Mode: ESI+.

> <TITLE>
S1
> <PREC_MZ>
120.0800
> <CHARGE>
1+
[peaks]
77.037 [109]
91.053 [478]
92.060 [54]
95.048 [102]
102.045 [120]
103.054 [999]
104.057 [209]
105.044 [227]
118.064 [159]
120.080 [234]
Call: The ion is C8H10N+. RT = 31 s.
Peaks:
- 120.080: precursor
- 103.054: C8H7+ (NH3 lost)
- 102.045: C8H6+•
- 91.053: C7H7+ (CH3N lost)

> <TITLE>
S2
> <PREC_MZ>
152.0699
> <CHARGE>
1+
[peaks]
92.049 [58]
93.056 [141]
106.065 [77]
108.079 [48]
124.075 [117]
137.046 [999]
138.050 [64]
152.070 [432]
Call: Ion C8H10NO2+, likely [M+H]+ of C8H9NO2; structure open. RT = 32 s.
Peaks:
- 152.070: precursor
- 124.075: C7H10NO+ (CO lost)
- 106.065: C7H8N+ (CH2O2 lost)
- 93.056: C6H7N+•
- 92.049: C6H6N+ (C2H4O2 lost)
Ranked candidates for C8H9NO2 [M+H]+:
- 4-(Methylamino)benzoic acid, CNc1ccc(C(=O)O)cc1 (0.34)
- 3-(methylamino)benzoic acid, CNc1cccc(C(=O)O)c1 (0.09)
- 2-ethylisonicotinic acid, CCc1cc(C(=O)O)ccn1 (0.09)
- not listed (0.48)

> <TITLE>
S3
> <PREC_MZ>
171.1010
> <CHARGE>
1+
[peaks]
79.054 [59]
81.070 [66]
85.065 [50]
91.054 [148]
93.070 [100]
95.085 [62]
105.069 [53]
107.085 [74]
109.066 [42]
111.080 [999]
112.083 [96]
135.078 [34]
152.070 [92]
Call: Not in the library, but it fragments like Godecke (O=C1CC2(CCCCC2)CO1) offset by +15.9949 = +O. Formula C9H14O3, [M+H]+. Treat the relationship as a lead only. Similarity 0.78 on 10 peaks. RT = 43 s.
Peaks:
- 111.080: C7H11O+ (C2H4O2 lost)
- 95.085: C7H11+ (C2H4O3 lost)
- 93.070: C7H9+ (C2H6O3 lost)
- 91.054: C7H7+ (C2H8O3 lost)
- 81.070: C6H9+ (C3H6O3 lost)
- 79.054: C6H7+ (C3H8O3 lost)

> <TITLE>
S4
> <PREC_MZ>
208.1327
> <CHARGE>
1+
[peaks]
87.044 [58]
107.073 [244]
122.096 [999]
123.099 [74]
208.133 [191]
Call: The ion is C12H18NO2+. RT = 43 s.
Peaks:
- 208.133: precursor
- 122.096: C8H12N+ (C4H6O2 lost)
- 107.073: C7H9N+•
- 87.044: C4H7O2+ (C8H11N lost)

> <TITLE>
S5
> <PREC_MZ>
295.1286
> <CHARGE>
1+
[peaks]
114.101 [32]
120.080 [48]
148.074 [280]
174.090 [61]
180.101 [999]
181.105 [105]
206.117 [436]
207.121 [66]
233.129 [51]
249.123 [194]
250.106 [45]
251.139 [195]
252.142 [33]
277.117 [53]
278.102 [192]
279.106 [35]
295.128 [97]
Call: Ion C14H19N2O5+, likely [M+H]+ of C14H18N2O5; structure open. Class: Carboxylic acids and derivatives. RT = 52 s.
Peaks:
- 295.128: precursor
- 278.102: C14H16NO5+ (NH3 lost)
- 277.117: C14H17N2O4+ (H2O lost)
- 251.139: C13H19N2O3+ (CO2 lost)
- 250.106: C13H16NO4+ (CH3NO lost)
- 249.123: C13H17N2O3+ (CH2O2 lost)
- 233.129: C13H17N2O2+ (CH2O3 lost)
- 206.117: C12H16NO2+ (C2H3NO3 lost)
- 180.101: C10H14NO2+ (C4H5NO3 lost)
- 174.090: C11H12NO+ (C3H7NO4 lost)
- 148.074: C9H10NO+ (C5H9NO4 lost)
- 120.080: C8H10N+ (C6H9NO5 lost)
Ranked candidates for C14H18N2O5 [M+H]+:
- Aspartame, COC(=O)C(Cc1ccccc1)NC(=O)C(N)CC(=O)O (0.10)
- not listed (0.90)

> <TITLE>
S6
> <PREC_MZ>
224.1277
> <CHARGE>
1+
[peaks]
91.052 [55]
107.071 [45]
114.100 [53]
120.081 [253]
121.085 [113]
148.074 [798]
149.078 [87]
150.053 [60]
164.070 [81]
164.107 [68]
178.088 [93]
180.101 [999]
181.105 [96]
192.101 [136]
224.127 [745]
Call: The ion is C12H18NO3+. RT = 52 s.
Peaks:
- 224.127: precursor
- 192.101: C11H14NO2+ (CH4O lost)
- 180.101: C10H14NO2+ (C2H4O lost)
- 164.107: C10H14NO+ (C2H4O2 lost)
- 148.074: C9H10NO+ (C3H8O2 lost)
- 120.081: C8H10N+ (C4H8O3 lost)

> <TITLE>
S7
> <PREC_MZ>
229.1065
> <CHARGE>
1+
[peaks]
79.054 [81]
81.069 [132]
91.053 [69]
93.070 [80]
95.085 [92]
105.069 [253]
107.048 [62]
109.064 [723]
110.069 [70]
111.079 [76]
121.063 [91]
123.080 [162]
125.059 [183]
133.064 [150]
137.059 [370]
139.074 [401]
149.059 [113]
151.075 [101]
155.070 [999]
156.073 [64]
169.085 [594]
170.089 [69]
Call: Ion C11H17O5+, likely [M+H]+ of C11H16O5; structure open. RT = 54 s.
Peaks:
- 169.085: C9H13O3+ (C2H4O2 lost)
- 155.070: C8H11O3+ (C3H6O2 lost)
- 151.075: C9H11O2+ (C2H6O3 lost)
- 149.059: C9H9O2+ (C2H8O3 lost)
- 139.074: C8H11O2+ (C3H6O3 lost)
- 133.064: C9H9O+ (C2H8O4 lost)
- 125.059: C7H9O2+ (C4H8O3 lost)
- 123.080: C8H11O+ (C3H6O4 lost)
- 111.079: C7H11O+ (C4H6O4 lost)
- 109.064: C7H9O+ (C4H8O4 lost)
- 107.048: C7H7O+ (C4H10O4 lost)
- 105.069: C8H9+ (C3H8O5 lost)
- 95.085: C7H11+ (C4H6O5 lost)
- 93.070: C7H9+ (C4H8O5 lost)
- 91.053: C7H7+ (C4H10O5 lost)
- 81.069: C6H9+ (C5H8O5 lost)
- 79.054: C6H7+ (C5H10O5 lost)

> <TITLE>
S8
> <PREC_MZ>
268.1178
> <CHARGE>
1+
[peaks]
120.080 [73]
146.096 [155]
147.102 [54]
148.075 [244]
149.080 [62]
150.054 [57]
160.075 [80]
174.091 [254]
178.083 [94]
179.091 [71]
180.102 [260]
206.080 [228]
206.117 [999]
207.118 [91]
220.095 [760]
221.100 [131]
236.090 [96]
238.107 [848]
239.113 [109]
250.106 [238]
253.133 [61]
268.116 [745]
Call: Ion C13H18NO5+, likely [M+H]+ of C13H17NO5; structure open. RT = 59 s.
Peaks:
- 268.116: precursor
- 250.106: C13H16NO4+ (H2O lost)
- 239.113: C12H17NO4+•
- 238.107: C12H16NO4+ (CH2O lost)
- 236.090: C12H14NO4+ (CH4O lost)
- 220.095: C12H14NO3+ (CH4O2 lost)
- 206.117: C12H16NO2+ (CH2O3 lost)
- 206.080: C11H12NO3+ (C2H6O2 lost)
- 180.102: C10H14NO2+ (C3H4O3 lost)
- 179.091: C7H15O5+ (C6H3N lost)
- 174.091: C11H12NO+ (C2H6O4 lost)
- 160.075: C10H10NO+ (C3H8O4 lost)
- 150.054: C8H8NO2+ (C5H10O3 lost)
- 148.075: C9H10NO+ (C4H8O4 lost)
- 146.096: C10H12N+ (C3H6O5 lost)
- 120.080: C8H10N+ (C5H8O5 lost)

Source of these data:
Source given for the study: food metagenome
Acquired on: maXis
Method: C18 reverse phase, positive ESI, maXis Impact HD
Material: tomato cherry tomato sauce
Extract: ethanol-water (19:1)
Food source: plant
Study: GFOP - Food - Italy - Italy plate2
Keywords: food, Italy
Repository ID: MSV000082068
